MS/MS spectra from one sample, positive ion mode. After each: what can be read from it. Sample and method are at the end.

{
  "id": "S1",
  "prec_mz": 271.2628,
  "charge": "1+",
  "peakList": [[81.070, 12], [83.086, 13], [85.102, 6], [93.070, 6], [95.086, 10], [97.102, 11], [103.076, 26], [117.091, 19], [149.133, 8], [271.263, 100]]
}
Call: C17H35O2+; most likely C17H34O2 as [M+H]+. No structure assigned. RT = 12.1 min.
Peak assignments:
  81.070 C6H9+
  83.086 C6H11+
  85.102 C6H13+
  93.070 C7H9+
  95.086 C7H11+
  97.102 C7H13+
  103.076 C5H11O2+
  117.091 C6H13O2+
  149.133 C11H17+
  271.263 precursor

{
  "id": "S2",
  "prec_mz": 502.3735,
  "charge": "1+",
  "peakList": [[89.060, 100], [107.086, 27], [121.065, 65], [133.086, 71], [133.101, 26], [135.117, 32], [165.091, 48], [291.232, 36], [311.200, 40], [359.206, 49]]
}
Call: Ion formula C27H52NO7+; adduct and structure open. RT = 10.7 min.
Peak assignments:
  107.086 C8H11+
  121.065 C8H9O+
  135.117 C10H15+
  165.091 C10H13O2+
  359.206 C18H31O7+

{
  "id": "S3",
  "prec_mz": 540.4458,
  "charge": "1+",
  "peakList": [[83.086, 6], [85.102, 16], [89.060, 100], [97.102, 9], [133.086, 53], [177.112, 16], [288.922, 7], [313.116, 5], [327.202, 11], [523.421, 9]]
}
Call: C28H62NO8+; most likely C28H58O8 as [M+NH4]+. No structure assigned. RT = 11.3 min.
Ranked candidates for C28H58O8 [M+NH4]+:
  CCCCCCCCCCCCCCOCCOCCOCCOCCOCCOCCOCCO (0.52)
  something else (0.48)
Peak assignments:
  83.086 C6H11+
  85.102 C6H13+
  97.102 C7H13+
  327.202 C14H31O8+
  523.421 C28H59O8+ (NH3 lost)

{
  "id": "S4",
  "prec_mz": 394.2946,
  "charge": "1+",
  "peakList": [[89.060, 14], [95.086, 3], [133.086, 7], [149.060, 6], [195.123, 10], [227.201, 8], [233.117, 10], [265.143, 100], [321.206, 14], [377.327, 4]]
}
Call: Best ion formula, uncertain: C23H40NO4+. RT = 11.1 min.
Peak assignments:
  149.060 C9H9O2+
  227.201 C14H27O2+
  265.143 C15H21O4+
  321.206 C19H29O4+ (C4H11N lost)

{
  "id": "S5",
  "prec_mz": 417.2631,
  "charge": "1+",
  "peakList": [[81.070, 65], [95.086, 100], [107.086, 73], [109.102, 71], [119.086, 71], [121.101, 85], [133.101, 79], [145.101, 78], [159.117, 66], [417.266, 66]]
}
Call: Ion formula C25H37O5+; adduct and structure open. RT = 10.7 min.
Peak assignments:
  81.070 C6H9+
  95.086 C7H11+
  107.086 C8H11+
  109.102 C8H13+
  119.086 C9H11+
  417.266 precursor

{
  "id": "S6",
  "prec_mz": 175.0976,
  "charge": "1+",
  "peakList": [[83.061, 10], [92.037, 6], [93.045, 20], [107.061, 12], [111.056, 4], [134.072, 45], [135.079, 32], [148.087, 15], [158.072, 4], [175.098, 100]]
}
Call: Ion formula C9H11N4+; adduct and structure open. RT = 12.8 min.
Peak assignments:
  83.061 C4H7N2+ (C5H4N2 lost)
  92.037 C5H4N2+•
  93.045 C5H5N2+ (C4H6N2 lost)
  107.061 C6H7N2+ (C3H4N2 lost)
  134.072 C7H8N3+ (C2H3N lost)
  148.087 C8H10N3+ (HCN lost)
  158.072 C9H8N3+ (NH3 lost)
  175.098 precursor

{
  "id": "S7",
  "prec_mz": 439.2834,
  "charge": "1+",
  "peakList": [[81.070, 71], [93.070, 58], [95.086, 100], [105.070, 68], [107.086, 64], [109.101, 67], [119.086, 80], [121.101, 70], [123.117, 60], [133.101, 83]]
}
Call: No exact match. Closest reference: a known compound, CC1(C(=O)O)CCC2(C)CCC3(C)C(=C2C1)CC(=O)C1C2(C)CCC(=O)C(C)(C)C2CCC13C ([M+H]+ 469.3312), shifted by -30.0470 (-C2H6). 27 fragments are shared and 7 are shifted. That gives C28H38O4 ([M+H]+). Treat the relationship as a lead only. RT = 10.7 min.
Peak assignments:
  81.070 C6H9+
  93.070 C7H9+
  95.086 C7H11+
  105.070 C8H9+
  107.086 C8H11+
  109.101 C8H13+
  119.086 C9H11+
  123.117 C9H15+

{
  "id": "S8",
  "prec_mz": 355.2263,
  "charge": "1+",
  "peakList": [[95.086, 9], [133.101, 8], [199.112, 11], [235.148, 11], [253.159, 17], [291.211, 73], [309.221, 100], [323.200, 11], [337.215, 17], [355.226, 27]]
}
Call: Ion formula C23H31O3+; adduct and structure open. RT = 10.7 min.
Peak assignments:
  95.086 C7H11+
  199.112 C14H15O+
  235.148 C18H19+
  253.159 C18H21O+
  291.211 C22H27+ (CH2O2 + H2O lost)
  309.221 C22H29O+ (CH2O2 lost)
  323.200 C22H27O2+ (CH4O lost)
  355.226 precursor

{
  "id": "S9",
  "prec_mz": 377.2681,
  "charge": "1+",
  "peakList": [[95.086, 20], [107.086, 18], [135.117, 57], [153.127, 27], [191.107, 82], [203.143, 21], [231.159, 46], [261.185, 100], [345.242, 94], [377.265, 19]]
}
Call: Ion formula C23H37O4+; adduct and structure open. RT = 11.2 min.
Peak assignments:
  95.086 C7H11+
  107.086 C8H11+
  135.117 C10H15+
  153.127 C10H17O+
  191.107 C12H15O2+
  203.143 C14H19O+
  231.159 C12H23O4+
  261.185 C17H25O2+
  345.242 C22H33O3+ (CH4O lost)

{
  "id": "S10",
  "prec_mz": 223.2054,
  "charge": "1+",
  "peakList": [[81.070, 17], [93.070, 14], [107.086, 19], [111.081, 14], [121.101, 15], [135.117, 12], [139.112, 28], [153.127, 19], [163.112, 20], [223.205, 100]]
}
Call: C15H27O+; most likely C15H26O as [M+H]+. No structure assigned. RT = 10.7 min.
Peak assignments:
  81.070 C6H9+
  93.070 C7H9+
  107.086 C8H11+
  111.081 C7H11O+
  135.117 C10H15+ (C5H12O lost)
  139.112 C9H15O+ (C6H12 lost)
  153.127 C10H17O+ (C5H10 lost)
  223.205 precursor

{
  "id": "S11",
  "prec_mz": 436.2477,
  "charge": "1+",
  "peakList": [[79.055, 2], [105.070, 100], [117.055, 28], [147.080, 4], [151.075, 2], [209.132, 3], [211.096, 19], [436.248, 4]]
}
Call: Ion formula C27H34NO4+; adduct and structure open. Class: Benzene and substituted derivatives. RT = 10.8 min.
Peak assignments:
  105.070 C8H9+
  117.055 C5H9O3+
  147.080 C10H11O+
  211.096 C11H15O4+
  436.248 precursor

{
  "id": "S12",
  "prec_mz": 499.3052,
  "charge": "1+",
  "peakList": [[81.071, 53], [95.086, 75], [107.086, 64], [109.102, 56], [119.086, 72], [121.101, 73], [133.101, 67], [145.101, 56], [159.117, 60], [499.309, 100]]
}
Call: Ion formula C30H43O6+; adduct and structure open. RT = 10.7 min.
Peak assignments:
  81.071 C6H9+
  95.086 C7H11+
  107.086 C8H11+
  109.102 C8H13+
  119.086 C9H11+
  499.309 precursor

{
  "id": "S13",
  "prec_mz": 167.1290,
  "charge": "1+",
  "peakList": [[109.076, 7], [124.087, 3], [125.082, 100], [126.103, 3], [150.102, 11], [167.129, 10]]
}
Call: C8H15N4+; most likely C8H14N4 as [M+H]+. No structure assigned. RT = 12.5 min.
Peak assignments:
  109.076 C6H9N2+ (C2H6N2 lost)
  125.082 C5H9N4+ (C3H6 lost)
  150.102 C8H12N3+ (NH3 lost)
  167.129 precursor

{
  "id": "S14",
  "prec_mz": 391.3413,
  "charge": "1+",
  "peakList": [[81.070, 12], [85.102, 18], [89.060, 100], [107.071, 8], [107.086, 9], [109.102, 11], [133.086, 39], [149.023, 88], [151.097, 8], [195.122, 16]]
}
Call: C22H47O5+; most likely C22H46O5 as [M+H]+. No structure assigned. Class: Organooxygen compounds. RT = 11.3 min.
Ranked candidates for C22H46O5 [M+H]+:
  2-[2-[2-(2-tetradecoxyethoxy)ethoxy]ethoxy]ethanol, CCCCCCCCCCCCCCOCCOCCOCCOCCO (0.27)
  something else (0.73)
Peak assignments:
  81.070 C6H9+
  85.102 C6H13+
  107.071 C4H11O3+
  107.086 C8H11+
  109.102 C8H13+
  151.097 C6H15O4+
  195.122 C8H19O5+

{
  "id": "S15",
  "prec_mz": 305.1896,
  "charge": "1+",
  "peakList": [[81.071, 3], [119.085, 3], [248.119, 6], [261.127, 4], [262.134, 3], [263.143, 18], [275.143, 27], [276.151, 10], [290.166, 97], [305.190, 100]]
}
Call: Ion formula C22H25O+; adduct and structure open. RT = 11.1 min.
Peak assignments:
  263.143 C19H19O+ (C3H6 lost)
  275.143 C20H19O+ (C2H6 lost)
  290.166 C21H22O+•
  305.190 precursor

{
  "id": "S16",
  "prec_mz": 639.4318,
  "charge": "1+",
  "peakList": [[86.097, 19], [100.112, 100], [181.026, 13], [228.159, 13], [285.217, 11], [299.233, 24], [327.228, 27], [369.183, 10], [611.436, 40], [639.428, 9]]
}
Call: C33H59N4O8+; most likely C33H58N4O8 as [M+H]+. No structure assigned. Class: Peptidomimetics. RT = 10.9 min.
Ranked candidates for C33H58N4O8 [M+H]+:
  Sporidesmolide-I, CC(C)CC1N=C(O)C(C(C)C)N=C(O)C(C(C)C)OC(=O)C(CC(C)C)N(C)C(=O)C(C(C)C)N=C(O)C(C(C)C)OC1=O (0.30)
  CC(C)CC1NC(=O)C(C(C)C)NC(=O)CC(C)COC(=O)C(CC(C)C)N(C)C(=O)C(C(C)C)NC(=O)C(C(C)C)OC1=O (0.15)
  something else (0.55)
Peak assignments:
  86.097 C5H12N+
  100.112 C6H14N+
  228.159 C12H22NO3+
  285.217 C15H29N2O3+
  299.233 C16H31N2O3+
  327.228 C17H31N2O4+
  639.428 precursor

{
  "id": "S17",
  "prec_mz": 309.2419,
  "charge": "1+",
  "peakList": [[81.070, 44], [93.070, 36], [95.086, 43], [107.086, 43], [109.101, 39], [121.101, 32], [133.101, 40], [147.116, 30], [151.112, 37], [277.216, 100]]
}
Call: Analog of FA 18:3;O; mass difference +14.0157, +CH2. 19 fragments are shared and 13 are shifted. So [M+H]+ of C19H32O3. Treat the relationship as a lead only. RT = 11.0 min.
Peak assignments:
  81.070 C6H9+
  93.070 C7H9+
  95.086 C7H11+
  107.086 C8H11+
  109.101 C8H13+
  147.116 C11H15+
  151.112 C10H15O+
  277.216 C18H29O2+ (CH4O lost)

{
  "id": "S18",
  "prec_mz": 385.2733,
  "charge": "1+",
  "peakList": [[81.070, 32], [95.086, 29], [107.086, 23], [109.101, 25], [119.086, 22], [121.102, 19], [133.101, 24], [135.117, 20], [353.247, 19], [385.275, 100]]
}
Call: Ion formula C25H37O3+; adduct and structure open. RT = 11.2 min.
Peak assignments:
  81.070 C6H9+
  95.086 C7H11+
  107.086 C8H11+
  109.101 C8H13+
  119.086 C9H11+
  135.117 C10H15+
  353.247 C24H33O2+ (CH4O lost)
  385.275 precursor

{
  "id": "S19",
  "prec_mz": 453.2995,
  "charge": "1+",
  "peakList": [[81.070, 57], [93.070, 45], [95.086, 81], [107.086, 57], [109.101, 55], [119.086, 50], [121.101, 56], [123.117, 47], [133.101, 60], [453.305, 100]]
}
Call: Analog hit: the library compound | COC(=O)C1(C)CCC2(C)CCC3(C)C(=C2C1)CC(=O)C1C2(C)CCC(=O)C(C)(C)C2CCC13C | [M+H]+ | delta -30.0470 | -C2H6. (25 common, 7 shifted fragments) That gives C29H40O4 ([M+H]+). The link is tentative. RT = 10.9 min.
Peak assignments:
  81.070 C6H9+
  93.070 C7H9+
  95.086 C7H11+
  107.086 C8H11+
  109.101 C8H13+
  119.086 C9H11+
  123.117 C9H15+
  453.305 precursor

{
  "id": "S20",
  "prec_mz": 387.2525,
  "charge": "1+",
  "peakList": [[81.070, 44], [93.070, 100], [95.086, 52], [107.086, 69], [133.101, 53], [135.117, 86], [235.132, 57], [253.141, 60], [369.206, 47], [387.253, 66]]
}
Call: Ion formula C24H35O4+; adduct and structure open. RT = 10.7 min.
Peak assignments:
  81.070 C6H9+
  93.070 C7H9+
  95.086 C7H11+
  107.086 C8H11+
  135.117 C10H15+
  387.253 precursor

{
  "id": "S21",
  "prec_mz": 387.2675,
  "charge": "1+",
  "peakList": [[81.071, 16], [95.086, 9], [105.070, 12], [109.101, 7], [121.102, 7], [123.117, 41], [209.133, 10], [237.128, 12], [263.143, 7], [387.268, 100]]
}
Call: Precursor ion composition C28H35O+; no structure assigned. RT = 11.8 min.
Peak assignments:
  81.071 C6H9+
  95.086 C7H11+
  105.070 C8H9+
  109.101 C8H13+
  123.117 C9H15+
  209.133 C16H17+
  237.128 C17H17O+
  387.268 precursor

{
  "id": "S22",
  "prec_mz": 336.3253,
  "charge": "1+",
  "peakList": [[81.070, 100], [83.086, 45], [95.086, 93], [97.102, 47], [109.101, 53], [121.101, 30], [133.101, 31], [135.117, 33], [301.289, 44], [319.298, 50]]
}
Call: Ion formula C22H42NO+; adduct and structure open. RT = 11.9 min.
Peak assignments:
  81.070 C6H9+
  83.086 C6H11+
  95.086 C7H11+
  97.102 C7H13+
  109.101 C8H13+
  135.117 C10H15+
  301.289 C22H37+ (H2O + NH3 lost)

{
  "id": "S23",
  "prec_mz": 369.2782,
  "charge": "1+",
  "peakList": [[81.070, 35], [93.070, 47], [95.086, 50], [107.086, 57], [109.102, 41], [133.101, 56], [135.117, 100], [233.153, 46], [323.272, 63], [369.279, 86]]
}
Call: Ion formula C25H37O2+; adduct and structure open. RT = 11.5 min.
Peak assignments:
  81.070 C6H9+
  93.070 C7H9+
  95.086 C7H11+
  107.086 C8H11+
  109.102 C8H13+
  135.117 C10H15+
  233.153 C15H21O2+
  369.279 precursor

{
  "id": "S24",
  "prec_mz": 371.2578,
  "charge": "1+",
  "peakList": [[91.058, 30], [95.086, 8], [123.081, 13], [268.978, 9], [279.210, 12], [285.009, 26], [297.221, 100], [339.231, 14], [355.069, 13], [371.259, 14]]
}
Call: Ion formula C24H35O3+; adduct and structure open. RT = 11.2 min.
Peak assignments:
  95.086 C7H11+
  279.210 C21H27+ (C3H8O3 lost)
  297.221 C21H29O+ (C3H6O2 lost)
  371.259 precursor

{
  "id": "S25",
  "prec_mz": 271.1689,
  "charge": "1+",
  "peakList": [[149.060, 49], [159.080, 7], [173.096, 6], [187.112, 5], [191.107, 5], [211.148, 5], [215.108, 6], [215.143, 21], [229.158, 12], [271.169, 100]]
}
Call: Ion formula C18H23O2+; adduct and structure open. RT = 10.7 min.
Peak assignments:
  149.060 C9H9O2+
  159.080 C11H11O+
  191.107 C12H15O2+ (C6H8 lost)
  211.148 C16H19+ (C2H4O2 lost)
  215.108 C14H15O2+ (C4H8 lost)
  215.143 C15H19O+ (C3H4O lost)
  229.158 C16H21O+ (C2H2O lost)
  271.169 precursor

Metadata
Source given for the study: environmental samples
MS platform: Q Exactive
Preparation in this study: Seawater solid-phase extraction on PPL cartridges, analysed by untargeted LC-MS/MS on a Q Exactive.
Material: coastal sea water DOM
Extract: PPL solid-phase extraction
Study: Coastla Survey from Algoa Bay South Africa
